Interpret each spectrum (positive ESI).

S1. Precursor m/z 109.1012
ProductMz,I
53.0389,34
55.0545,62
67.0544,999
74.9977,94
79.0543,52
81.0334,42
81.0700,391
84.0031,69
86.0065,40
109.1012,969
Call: The ion is C8H13+. (p = 1.00). Retention 12.1 min.
Peak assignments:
- 55.0545 C4H7+
- 67.0544 C5H7+
- 79.0543 C6H7+
- 81.0700 C6H9+
- 109.1012 precursor

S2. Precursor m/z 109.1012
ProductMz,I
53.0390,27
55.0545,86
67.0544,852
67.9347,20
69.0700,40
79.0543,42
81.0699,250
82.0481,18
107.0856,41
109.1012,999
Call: The ion is C8H13+. (p = 1.00). Retention 10.9 min.
Peak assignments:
- 55.0545 C4H7+
- 67.0544 C5H7+
- 69.0700 C5H9+
- 79.0543 C6H7+
- 81.0699 C6H9+
- 109.1012 precursor

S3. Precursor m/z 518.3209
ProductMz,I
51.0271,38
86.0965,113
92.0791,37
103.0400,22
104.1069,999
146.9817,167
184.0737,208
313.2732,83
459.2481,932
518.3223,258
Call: [M+Na]+ of LPC 16:0, C24H50NO7P; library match, given at the level the spectrum supports. Retention 12.0 min.
Peak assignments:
- 86.0965 C5H12N+
- 104.1069 C5H14NO+
- 146.9817 C2H5NaO4P+
- 313.2732 C19H37O3+
- 459.2481 C21H41NaO7P+
- 518.3223 precursor

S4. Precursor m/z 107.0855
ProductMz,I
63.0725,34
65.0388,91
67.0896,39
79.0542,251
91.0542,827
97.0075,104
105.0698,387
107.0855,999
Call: The ion is C8H11+. (p = 1.00). Retention 10.6 min.
Structure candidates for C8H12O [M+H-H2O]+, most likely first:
- 2,5-dimethylcyclohexa-2,4-dien-1-ol, CC1=CC=C(C)C(O)C1 0.07
- 1,5-dimethylcyclohexa-2,4-dien-1-ol, CC1=CC=CC(C)(O)C1 0.06
- 1,4-dimethylcyclohexa-2,4-dien-1-ol, CC1=CCC(C)(O)C=C1 0.05
- not listed 0.82
Peak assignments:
- 65.0388 C5H5+
- 79.0542 C6H7+
- 91.0542 C7H7+
- 107.0855 precursor

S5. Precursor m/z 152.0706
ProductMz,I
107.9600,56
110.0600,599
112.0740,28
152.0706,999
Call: Likely formula C8H9NO2 ([M+H]+, ion C8H10NO2+). (p = 0.95). Retention 8.0 min.
Structure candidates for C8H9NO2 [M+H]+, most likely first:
- Acetaminophen, CC(=O)Nc1ccc(O)cc1 0.30
- not listed 0.70
Peak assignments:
- 110.0600 C6H8NO+
- 152.0706 precursor

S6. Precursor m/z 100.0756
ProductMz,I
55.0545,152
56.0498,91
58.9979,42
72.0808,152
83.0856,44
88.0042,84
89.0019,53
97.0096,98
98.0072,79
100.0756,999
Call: The ion is C5H10NO+. (p = 1.00). Retention 8.7 min.
Peak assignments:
- 55.0545 C4H7+
- 56.0498 C3H6N+
- 72.0808 C4H10N+
- 100.0756 precursor

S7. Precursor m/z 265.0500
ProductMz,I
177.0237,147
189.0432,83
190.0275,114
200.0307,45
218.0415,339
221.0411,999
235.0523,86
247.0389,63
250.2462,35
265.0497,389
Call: Unassigned. Retention 8.2 min.

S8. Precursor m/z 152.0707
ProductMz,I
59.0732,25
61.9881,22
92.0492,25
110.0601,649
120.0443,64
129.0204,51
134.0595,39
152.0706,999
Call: The ion is C8H10NO2+. (p = 1.00). Retention 11.5 min.
Peak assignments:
- 110.0601 C6H8NO+
- 120.0443 C7H6NO+
- 134.0595 C8H8NO+
- 152.0706 precursor

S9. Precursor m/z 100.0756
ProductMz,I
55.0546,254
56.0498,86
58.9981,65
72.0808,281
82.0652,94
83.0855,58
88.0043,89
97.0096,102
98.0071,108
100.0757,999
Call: The ion is C5H10NO+. (p = 1.00). Retention 8.8 min.
Structure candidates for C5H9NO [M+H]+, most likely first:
- butan-2-one cyanohydrin, CCC(C)(O)C#N 0.18
- not listed 0.82
Peak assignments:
- 55.0546 C4H7+
- 56.0498 C3H6N+
- 72.0808 C4H10N+
- 82.0652 C5H8N+
- 100.0757 precursor

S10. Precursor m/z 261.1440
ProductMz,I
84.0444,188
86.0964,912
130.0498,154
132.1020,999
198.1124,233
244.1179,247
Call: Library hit: gamma-Glutamylleucine; C11H20N2O5; [M+H]+; CC(C)CC(NC(=O)CCC(N)C(=O)O)C(=O)O. Isomers are not excluded. Retention 8.2 min.
Peak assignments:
- 84.0444 C4H6NO+
- 86.0964 C5H12N+
- 130.0498 C5H8NO3+
- 132.1020 C6H14NO2+
- 198.1124 C10H16NO3+
- 244.1179 C11H18NO5+

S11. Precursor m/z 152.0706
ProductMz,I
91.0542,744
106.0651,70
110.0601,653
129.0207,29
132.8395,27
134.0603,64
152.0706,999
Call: The ion is C8H10NO2+. (p = 1.00). Retention 9.0 min.
Peak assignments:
- 91.0542 C7H7+
- 106.0651 C7H8N+
- 110.0601 C6H8NO+
- 134.0603 C8H8NO+
- 152.0706 precursor

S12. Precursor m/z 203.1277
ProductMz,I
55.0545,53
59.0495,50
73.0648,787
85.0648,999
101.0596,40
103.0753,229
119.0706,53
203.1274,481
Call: The ion is C10H19O4+. (p = 1.00). Retention 9.5 min.
Structure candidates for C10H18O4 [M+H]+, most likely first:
- 1,4-Butanediol diglycidyl ether, C(CCOCC1CO1)COCC1CO1 0.18
- not listed 0.82
Peak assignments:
- 55.0545 C4H7+
- 59.0495 C3H7O+
- 73.0648 C4H9O+
- 85.0648 C5H9O+
- 101.0596 C5H9O2+
- 103.0753 C5H11O2+
- 119.0706 C5H11O3+
- 203.1274 precursor

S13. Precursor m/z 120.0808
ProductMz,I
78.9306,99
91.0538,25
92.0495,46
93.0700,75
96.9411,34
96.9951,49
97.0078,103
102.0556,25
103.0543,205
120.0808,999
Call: The ion is C8H10N+. (p = 1.00). Retention 10.5 min.
Peak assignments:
- 91.0538 C7H7+
- 92.0495 C6H6N+
- 93.0700 C7H9+
- 103.0543 C8H7+
- 120.0808 precursor

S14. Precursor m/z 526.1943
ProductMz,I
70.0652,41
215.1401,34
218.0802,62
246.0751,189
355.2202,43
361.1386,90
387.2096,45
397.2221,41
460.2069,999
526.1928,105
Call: No annotation. Retention 8.9 min.

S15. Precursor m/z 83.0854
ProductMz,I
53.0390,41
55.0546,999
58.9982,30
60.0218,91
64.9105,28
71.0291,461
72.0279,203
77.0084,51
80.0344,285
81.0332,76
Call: The ion is C6H11+. (p = 1.00). Retention 10.2 min.
Structure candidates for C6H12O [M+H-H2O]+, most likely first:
- 3-Hexen-1-ol, CCC=CCCO 0.20
- 1-hexen-3-ol, C=CC(O)CCC 0.08
- Cyclohexanol, OC1CCCCC1 0.06
- not listed 0.66
Peak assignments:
- 53.0390 C4H5+
- 55.0546 C4H7+

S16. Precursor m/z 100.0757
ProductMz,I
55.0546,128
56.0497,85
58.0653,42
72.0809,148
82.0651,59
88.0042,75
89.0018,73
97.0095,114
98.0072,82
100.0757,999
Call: The ion is C5H10NO+. (p = 1.00). Retention 9.3 min.
Structure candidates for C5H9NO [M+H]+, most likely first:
- butan-2-one cyanohydrin, CCC(C)(O)C#N 0.18
- not listed 0.82
Peak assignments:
- 55.0546 C4H7+
- 56.0497 C3H6N+
- 58.0653 C3H8N+
- 72.0809 C4H10N+
- 82.0651 C5H8N+
- 100.0757 precursor

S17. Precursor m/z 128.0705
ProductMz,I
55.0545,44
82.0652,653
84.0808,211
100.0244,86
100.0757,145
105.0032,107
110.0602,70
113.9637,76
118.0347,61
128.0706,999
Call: The ion is C6H10NO2+. (p = 1.00). Retention 9.2 min.
Peak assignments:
- 55.0545 C4H7+
- 82.0652 C5H8N+
- 84.0808 C5H10N+
- 100.0757 C5H10NO+
- 110.0602 C6H8NO+
- 128.0706 precursor

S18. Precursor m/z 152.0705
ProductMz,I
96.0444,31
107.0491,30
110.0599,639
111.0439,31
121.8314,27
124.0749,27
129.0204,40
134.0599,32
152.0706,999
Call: The ion is C8H10NO2+. (p = 1.00). Retention 11.1 min.
Peak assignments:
- 96.0444 C5H6NO+
- 107.0491 C7H7O+
- 110.0599 C6H8NO+
- 111.0439 C6H7O2+
- 124.0749 C7H10NO+
- 134.0599 C8H8NO+
- 152.0706 precursor

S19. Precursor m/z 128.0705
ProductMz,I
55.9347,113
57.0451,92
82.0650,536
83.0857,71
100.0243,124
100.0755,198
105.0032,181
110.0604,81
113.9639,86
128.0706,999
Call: The ion is C6H10NO2+. Likely class: Carboxylic acids and derivatives. (p = 0.99). Retention 8.4 min.
Peak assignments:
- 82.0650 C5H8N+
- 100.0755 C5H10NO+
- 110.0604 C6H8NO+
- 128.0706 precursor

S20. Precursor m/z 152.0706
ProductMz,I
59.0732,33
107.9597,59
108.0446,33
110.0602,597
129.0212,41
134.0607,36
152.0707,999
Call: The ion is C8H10NO2+. (p = 1.00). Retention 8.8 min.
Peak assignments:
- 108.0446 C6H6NO+
- 110.0602 C6H8NO+
- 134.0607 C8H8NO+
- 152.0707 precursor

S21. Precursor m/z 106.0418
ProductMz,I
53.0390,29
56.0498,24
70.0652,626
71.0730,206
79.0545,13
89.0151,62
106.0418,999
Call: Likely formula C4H8ClN ([M+H]+, ion C4H9ClN+). (p = 0.98). Retention 8.1 min.
Structure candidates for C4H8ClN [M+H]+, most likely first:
- 1-chlorobutan-2-imine, CCC(=N)CCl 0.20
- 3-chlorobut-2-en-2-amine, CC(N)=C(C)Cl 0.20
- 3-chloro-2-methylprop-1-en-1-amine, CC(=CN)CCl 0.07
- 1-chloro-2-methylprop-1-en-1-amine, CC(C)=C(N)Cl 0.05
- not listed 0.48
Peak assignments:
- 53.0390 C4H5+
- 70.0652 C4H8N+
- 89.0151 C4H6Cl+
- 106.0418 precursor

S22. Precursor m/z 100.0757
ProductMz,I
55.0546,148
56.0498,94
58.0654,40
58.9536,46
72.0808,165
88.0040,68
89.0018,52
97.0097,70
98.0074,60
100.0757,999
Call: The ion is C5H10NO+. (p = 1.00). Retention 8.4 min.
Peak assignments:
- 55.0546 C4H7+
- 56.0498 C3H6N+
- 58.0654 C3H8N+
- 72.0808 C4H10N+
- 100.0757 precursor

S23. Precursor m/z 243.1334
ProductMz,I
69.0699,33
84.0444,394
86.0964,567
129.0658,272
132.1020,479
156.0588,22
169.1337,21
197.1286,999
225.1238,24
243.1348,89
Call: Likely formula C11H18N2O4 ([M+H]+, ion C11H19N2O4+). (p = 0.84). Retention 9.3 min.
Structure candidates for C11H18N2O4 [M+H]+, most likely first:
- 3-(5-butan-2-yl-3,6-dioxopiperazin-2-yl)propanoic acid, CCC(C)C1NC(=O)C(CCC(=O)O)NC1=O 0.06
- PyroglutamylIsoleucine, CCC(C)C(NC(=O)C1CCC(=O)N1)C(=O)O 0.06
- Pyroglutamylleucine, CC(C)CC(NC(=O)C1CCC(=O)N1)C(=O)O 0.05
- not listed 0.83
Peak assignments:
- 84.0444 C4H6NO+
- 86.0964 C5H12N+
- 129.0658 C5H9N2O2+
- 132.1020 C6H14NO2+
- 197.1286 C10H17N2O2+
- 243.1348 precursor

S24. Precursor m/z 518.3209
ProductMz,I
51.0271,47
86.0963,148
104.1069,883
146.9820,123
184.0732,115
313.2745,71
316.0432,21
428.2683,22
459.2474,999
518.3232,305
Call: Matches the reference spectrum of LPC 16:0: C24H50NO7P, ion [M+Na]+. Branching and the place of the chain on the backbone are not determined. Retention 12.1 min.
Peak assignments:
- 86.0963 C5H12N+
- 104.1069 C5H14NO+
- 146.9820 C2H5NaO4P+
- 313.2745 C19H37O3+
- 459.2474 C21H41NaO7P+
- 518.3232 precursor

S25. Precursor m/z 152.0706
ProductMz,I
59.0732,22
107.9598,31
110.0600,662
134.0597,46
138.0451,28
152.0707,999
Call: The ion is C8H10NO2+. (p = 1.00). Retention 10.7 min.
Peak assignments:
- 110.0600 C6H8NO+
- 134.0597 C8H8NO+
- 152.0707 precursor

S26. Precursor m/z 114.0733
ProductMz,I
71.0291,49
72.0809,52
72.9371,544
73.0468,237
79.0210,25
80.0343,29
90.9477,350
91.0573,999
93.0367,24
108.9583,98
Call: No confident match or formula. Retention 10.7 min.

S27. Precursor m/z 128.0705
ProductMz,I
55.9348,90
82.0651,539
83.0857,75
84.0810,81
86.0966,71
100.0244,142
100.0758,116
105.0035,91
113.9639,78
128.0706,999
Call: The ion is C6H10NO2+. (p = 0.99). Retention 8.6 min.
Peak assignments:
- 82.0651 C5H8N+
- 84.0810 C5H10N+
- 100.0758 C5H10NO+
- 128.0706 precursor

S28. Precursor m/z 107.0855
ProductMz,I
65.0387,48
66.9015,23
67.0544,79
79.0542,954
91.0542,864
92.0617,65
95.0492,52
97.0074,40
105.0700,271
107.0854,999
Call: The ion is C8H11+. May be an in-source fragment. (p = 1.00). Retention 11.1 min.
Peak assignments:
- 65.0387 C5H5+
- 67.0544 C5H7+
- 79.0542 C6H7+
- 91.0542 C7H7+
- 107.0854 precursor

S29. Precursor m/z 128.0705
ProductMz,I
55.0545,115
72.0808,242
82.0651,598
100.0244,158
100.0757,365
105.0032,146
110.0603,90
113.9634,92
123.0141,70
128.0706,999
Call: The ion is C6H10NO2+. (p = 1.00). Retention 8.2 min.
Structure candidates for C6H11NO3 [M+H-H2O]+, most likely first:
- N-Isobutyrylglycine, CC(C)C(=O)NCC(=O)O 0.06
- 2-formamido-3-methylbutanoic acid, CC(C)C(NC=O)C(=O)O 0.04
- not listed 0.90
Peak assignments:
- 55.0545 C4H7+
- 72.0808 C4H10N+
- 82.0651 C5H8N+
- 100.0757 C5H10NO+
- 110.0603 C6H8NO+
- 128.0706 precursor

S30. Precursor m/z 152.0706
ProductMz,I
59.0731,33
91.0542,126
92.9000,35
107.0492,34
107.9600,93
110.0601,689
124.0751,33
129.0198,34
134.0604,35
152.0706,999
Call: The ion is C8H10NO2+. (p = 1.00). Retention 9.1 min.
Peak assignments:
- 91.0542 C7H7+
- 107.0492 C7H7O+
- 110.0601 C6H8NO+
- 124.0751 C7H10NO+
- 134.0604 C8H8NO+
- 152.0706 precursor

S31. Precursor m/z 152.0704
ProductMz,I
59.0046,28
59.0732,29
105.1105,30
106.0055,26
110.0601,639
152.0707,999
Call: Likely formula C8H9NO2 ([M+H]+, ion C8H10NO2+). (p = 0.97). Retention 10.8 min.
Structure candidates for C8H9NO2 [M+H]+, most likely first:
- 3-Acetamidophenol, CC(=O)Nc1cccc(O)c1 0.30
- Acetaminophen, CC(=O)Nc1ccc(O)cc1 0.04
- not listed 0.66
Peak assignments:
- 110.0601 C6H8NO+
- 152.0707 precursor

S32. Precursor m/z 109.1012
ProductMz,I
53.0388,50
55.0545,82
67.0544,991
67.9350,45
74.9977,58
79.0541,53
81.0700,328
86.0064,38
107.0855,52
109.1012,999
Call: The ion is C8H13+. (p = 1.00). Retention 11.4 min.
Peak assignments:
- 53.0388 C4H5+
- 55.0545 C4H7+
- 67.0544 C5H7+
- 79.0541 C6H7+
- 81.0700 C6H9+
- 109.1012 precursor

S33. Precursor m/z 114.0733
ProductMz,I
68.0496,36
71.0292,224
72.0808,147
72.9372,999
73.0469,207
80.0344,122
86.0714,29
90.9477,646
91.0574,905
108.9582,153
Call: Unassigned. Retention 12.0 min.

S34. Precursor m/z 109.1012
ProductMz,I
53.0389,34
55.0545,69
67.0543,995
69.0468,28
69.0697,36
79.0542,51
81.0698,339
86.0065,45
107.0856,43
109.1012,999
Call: The ion is C8H13+. (p = 1.00). Retention 12.0 min.
Peak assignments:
- 55.0545 C4H7+
- 67.0543 C5H7+
- 79.0542 C6H7+
- 81.0698 C6H9+
- 109.1012 precursor

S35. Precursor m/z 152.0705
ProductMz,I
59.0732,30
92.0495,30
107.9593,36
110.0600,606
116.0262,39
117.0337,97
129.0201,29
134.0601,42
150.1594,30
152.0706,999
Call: The ion is C8H10NO2+. (p = 1.00). Retention 10.3 min.
Peak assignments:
- 92.0495 C6H6N+
- 110.0600 C6H8NO+
- 117.0337 C8H5O+
- 134.0601 C8H8NO+
- 152.0706 precursor

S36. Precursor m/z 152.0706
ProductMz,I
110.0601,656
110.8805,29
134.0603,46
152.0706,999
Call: Likely formula C8H9NO2 ([M+H]+, ion C8H10NO2+). (p = 0.93). Retention 11.6 min.
Structure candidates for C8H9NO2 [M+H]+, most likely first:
- Acetaminophen, CC(=O)Nc1ccc(O)cc1 0.48
- not listed 0.52
Peak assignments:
- 110.0601 C6H8NO+
- 134.0603 C8H8NO+
- 152.0706 precursor

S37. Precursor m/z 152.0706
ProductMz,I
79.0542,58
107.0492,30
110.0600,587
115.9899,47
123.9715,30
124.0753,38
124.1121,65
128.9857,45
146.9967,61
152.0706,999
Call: The ion is C8H10NO2+. (p = 1.00). Retention 9.8 min.
Structure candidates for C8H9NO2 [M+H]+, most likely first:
- Acetaminophen, CC(=O)Nc1ccc(O)cc1 0.35
- 1,2,3,6-Tetrahydrophthalimide, O=C1NC(=O)C2CC=CCC12 0.04
- not listed 0.61
Peak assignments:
- 79.0542 C6H7+
- 107.0492 C7H7O+
- 110.0600 C6H8NO+
- 124.0753 C7H10NO+
- 152.0706 precursor

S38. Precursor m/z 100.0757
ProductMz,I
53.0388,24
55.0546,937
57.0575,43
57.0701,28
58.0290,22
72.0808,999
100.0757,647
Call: The ion is C5H10NO+. (p = 1.00). Retention 8.3 min.
Peak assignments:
- 55.0546 C4H7+
- 72.0808 C4H10N+
- 100.0757 precursor

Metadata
Organism: Homo sapiens
Preparation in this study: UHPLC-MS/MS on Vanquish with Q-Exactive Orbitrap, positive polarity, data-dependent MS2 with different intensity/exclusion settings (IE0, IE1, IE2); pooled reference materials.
Material: plasma
Method: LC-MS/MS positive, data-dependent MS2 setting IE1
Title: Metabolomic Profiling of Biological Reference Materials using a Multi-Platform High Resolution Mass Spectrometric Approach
